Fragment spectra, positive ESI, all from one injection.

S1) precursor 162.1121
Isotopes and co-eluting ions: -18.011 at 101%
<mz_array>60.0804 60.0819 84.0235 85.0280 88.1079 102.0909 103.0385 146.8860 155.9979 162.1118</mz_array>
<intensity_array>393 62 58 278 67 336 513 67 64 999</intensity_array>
<label>"C3H10N+" "" "" "C4H5O2+" "" "C5H12NO+" "C4H7O3+" "" "" "C7H16NO3+ precursor"</label>
Result: Composition C7H16NO3+; not identified further. tR 516 s. Collision energy 35.

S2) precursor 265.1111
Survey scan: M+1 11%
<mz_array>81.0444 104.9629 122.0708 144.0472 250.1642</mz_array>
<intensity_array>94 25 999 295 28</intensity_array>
<label>"C4H5N2+" "" "C6H8N3+" "C6H10NOS+" ""</label>
Result: Composition C12H17N4OS+; not identified further. Class: Diazines. tR 517 s. Collision energy 35.

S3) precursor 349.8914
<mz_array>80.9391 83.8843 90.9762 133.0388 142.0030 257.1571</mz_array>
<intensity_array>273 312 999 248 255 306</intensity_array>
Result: No annotation. tR 517 s. Collision energy 35.

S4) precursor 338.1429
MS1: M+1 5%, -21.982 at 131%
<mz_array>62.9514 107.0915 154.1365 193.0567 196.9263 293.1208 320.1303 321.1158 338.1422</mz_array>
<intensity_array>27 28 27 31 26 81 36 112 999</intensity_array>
<label>"" "" "" "" "" "C11H18N4NaO4+" "C12H19N5NaO4+" "C12H18N4NaO5+" "C12H21N5NaO5+ precursor"</label>
Result: Ion C12H21N5NaO5+, likely [M+Na]+ of C12H21N5O5; structure open. tR 519 s. Collision energy 35.
Structure candidates for C12H21N5O5 [M+Na]+, most likely first: N2-Acetyl-glutaminyl-glutamamide, CC(=O)NC(CCC(N)=O)C(=O)NC(CCC(N)=O)C(N)=O, p=0.38; something else, p=0.62

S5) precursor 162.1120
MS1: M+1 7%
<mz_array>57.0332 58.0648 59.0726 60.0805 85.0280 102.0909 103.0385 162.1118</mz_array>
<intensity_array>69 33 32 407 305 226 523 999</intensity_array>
<label>"C3H5O+" "C3H8N+" "" "C3H10N+" "C4H5O2+" "C5H12NO+" "C4H7O3+" "C7H16NO3+ precursor"</label>
Result: Composition C7H16NO3+; not identified further. Class: Organonitrogen compounds. tR 522 s. Collision energy 35.

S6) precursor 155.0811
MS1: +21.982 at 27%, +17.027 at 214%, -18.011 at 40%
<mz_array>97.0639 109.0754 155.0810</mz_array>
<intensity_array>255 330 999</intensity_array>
<label>"C6H9O+" "C6H9N2+" "C7H11N2O2+ precursor"</label>
Result: Composition C7H11N2O2+; not identified further. Another ion of the same compound would help confirm this. tR 522 s. Collision energy 35.

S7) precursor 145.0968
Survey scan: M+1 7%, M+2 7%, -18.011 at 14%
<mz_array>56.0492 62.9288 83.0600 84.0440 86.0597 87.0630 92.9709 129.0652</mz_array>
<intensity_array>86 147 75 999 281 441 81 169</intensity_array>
<label>"C3H6N+" "" "C4H7N2+" "C4H6NO+" "C4H8NO+" "" "" "C5H9N2O2+"</label>
Result: Composition C6H13N2O2+; not identified further. tR 523 s. Collision energy 35.

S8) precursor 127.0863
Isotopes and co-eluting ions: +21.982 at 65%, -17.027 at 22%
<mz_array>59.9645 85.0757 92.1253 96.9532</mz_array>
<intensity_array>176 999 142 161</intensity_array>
<label>"" "C4H9N2+" "" ""</label>
Result: Ion C6H11N2O+, likely [M+H]+ of C6H10N2O; structure open. tR 523 s. Collision energy 35.

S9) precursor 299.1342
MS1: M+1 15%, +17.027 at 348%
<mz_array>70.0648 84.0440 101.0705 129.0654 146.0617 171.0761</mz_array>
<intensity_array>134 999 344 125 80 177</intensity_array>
<label>"C4H8N+" "C4H6NO+" "C4H9N2O+" "C5H9N2O2+" "" "C7H11N2O3+"</label>
Result: Composition C12H19N4O5+; not identified further. Class: Carboxylic acids and derivatives. tR 523 s. Collision energy 35.

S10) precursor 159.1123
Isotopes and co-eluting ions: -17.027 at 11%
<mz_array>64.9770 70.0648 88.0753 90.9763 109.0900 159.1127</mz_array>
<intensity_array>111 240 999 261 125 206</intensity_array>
<label>"" "C4H8N+" "C4H10NO+" "" "" "C7H15N2O2+ precursor"</label>
Result: Ion C7H15N2O2+, likely [M+H]+ of C7H14N2O2; structure open. tR 524 s. Collision energy 35.

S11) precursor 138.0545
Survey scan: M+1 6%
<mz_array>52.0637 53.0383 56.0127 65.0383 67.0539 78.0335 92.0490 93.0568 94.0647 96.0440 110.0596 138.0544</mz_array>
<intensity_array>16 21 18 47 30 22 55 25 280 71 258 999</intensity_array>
<label>"" "C4H5+" "C2H2NO+" "C5H5+" "C5H7+" "C5H4N+" "C6H6N+" "" "C6H8N+" "C5H6NO+" "C6H8NO+" "C7H8NO2+ precursor"</label>
Result: Composition C7H8NO2+; not identified further. Class: Pyridines and derivatives. tR 524 s. Collision energy 35.

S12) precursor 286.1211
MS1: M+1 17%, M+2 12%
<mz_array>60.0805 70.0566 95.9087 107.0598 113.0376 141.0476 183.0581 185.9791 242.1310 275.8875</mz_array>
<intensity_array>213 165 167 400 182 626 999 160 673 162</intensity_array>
<label>"C3H10N+" "" "" "C6H7N2+" "C9H5+" "C6H9N2S+" "C8H11N2OS+" "" "C11H20N3OS+" ""</label>
Result: Best ion formula, uncertain: C12H20N3O3S+. tR 529 s. Collision energy 35.

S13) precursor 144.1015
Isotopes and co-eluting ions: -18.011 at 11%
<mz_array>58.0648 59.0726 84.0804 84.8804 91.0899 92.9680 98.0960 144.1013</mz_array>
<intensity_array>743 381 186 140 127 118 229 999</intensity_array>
<label>"C3H8N+" "" "C5H10N+" "" "" "" "C6H12N+" "C7H14NO2+ precursor"</label>
Result: Composition C7H14NO2+; not identified further. tR 530 s. Collision energy 35.

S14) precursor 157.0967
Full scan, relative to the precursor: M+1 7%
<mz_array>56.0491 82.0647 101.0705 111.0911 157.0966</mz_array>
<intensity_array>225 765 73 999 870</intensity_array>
<label>"C3H6N+" "C5H8N+" "C4H9N2O+" "C6H11N2+" "C7H13N2O2+ precursor"</label>
Result: Ion C7H13N2O2+, likely [M+H]+ of C7H12N2O2; structure open. Class: Carboxylic acids and derivatives. tR 530 s. Collision energy 35.
Structure candidates for C7H12N2O2 [M+H]+, most likely first: 2-ethyl-1,4,5,6-tetrahydropyrimidine-6-carboxylic acid, CCC1=NCCC(C(=O)O)N1, p=0.15; 3,8-diazabicyclo[3.2.1]octane-2-carboxylic acid, O=C(O)C1NCC2CCC1N2, p=0.05; something else, p=0.80

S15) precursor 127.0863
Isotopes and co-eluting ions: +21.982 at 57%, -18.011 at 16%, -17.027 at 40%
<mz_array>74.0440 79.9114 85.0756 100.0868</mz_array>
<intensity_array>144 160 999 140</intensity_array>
<label>"" "" "C4H9N2+" ""</label>
Result: Ion C6H11N2O+, likely [M+H]+ of C6H10N2O; structure open. tR 531 s. Collision energy 35.

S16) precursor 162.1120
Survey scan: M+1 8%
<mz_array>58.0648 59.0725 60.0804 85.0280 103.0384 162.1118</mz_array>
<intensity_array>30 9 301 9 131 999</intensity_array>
<label>"C3H8N+" "" "C3H10N+" "" "C4H7O3+" "C7H16NO3+ precursor"</label>
Result: Composition C7H16NO3+; not identified further. Class: Organonitrogen compounds. tR 532 s. Collision energy 35.

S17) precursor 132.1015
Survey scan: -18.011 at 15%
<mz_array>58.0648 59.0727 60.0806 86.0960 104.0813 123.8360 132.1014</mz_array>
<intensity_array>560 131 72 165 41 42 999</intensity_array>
<label>"C3H8N+" "" "C3H10N+" "C5H12N+" "" "" "C6H14NO2+ precursor"</label>
Result: Composition C6H14NO2+; not identified further. tR 534 s. Collision energy 35.
Structure candidates for C6H13NO2 [M+H]+, most likely first: Alanine betaine, CC(C(=O)[O-])[N+](C)(C)C, p=0.27; something else, p=0.73

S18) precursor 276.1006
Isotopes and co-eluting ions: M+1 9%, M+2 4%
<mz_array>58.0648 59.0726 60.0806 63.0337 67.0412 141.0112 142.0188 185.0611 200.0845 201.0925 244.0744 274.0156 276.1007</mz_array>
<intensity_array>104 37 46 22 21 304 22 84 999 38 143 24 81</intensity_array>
<label>"C3H8N+" "" "C3H10N+" "" "" "C5H5N2OS+" "" "" "C8H14N3OS+" "" "C9H14N3O3S+" "" "C10H18N3O4S+ precursor"</label>
Result: Best formula C10H17N3O4S as [M+H]+; not identified further. tR 534 s. Collision energy 35.

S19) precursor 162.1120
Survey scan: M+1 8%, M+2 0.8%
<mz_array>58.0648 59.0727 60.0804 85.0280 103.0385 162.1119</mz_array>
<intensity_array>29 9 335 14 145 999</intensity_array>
<label>"C3H8N+" "" "C3H10N+" "C4H5O2+" "C4H7O3+" "C7H16NO3+ precursor"</label>
Result: Composition C7H16NO3+; not identified further. Class: Organonitrogen compounds. tR 535 s. Collision energy 35.

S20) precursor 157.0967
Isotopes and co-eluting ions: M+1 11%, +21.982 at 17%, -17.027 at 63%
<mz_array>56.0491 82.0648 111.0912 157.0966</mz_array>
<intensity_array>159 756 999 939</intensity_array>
<label>"C3H6N+" "C5H8N+" "C6H11N2+" "C7H13N2O2+ precursor"</label>
Result: Composition C7H13N2O2+; not identified further. Class: Carboxylic acids and derivatives. May be an in-source fragment. tR 537 s. Collision energy 35.

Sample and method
Organism: Homo sapiens
Acquired on: Obitrap ID-X Tribrid
Time: 219 days post-mortem
Decomposition stage: Skeletonised
Clinical group: deceased body donor
Material: tibial bone
Method: HILIC, positive ESI, metabolomics
Study: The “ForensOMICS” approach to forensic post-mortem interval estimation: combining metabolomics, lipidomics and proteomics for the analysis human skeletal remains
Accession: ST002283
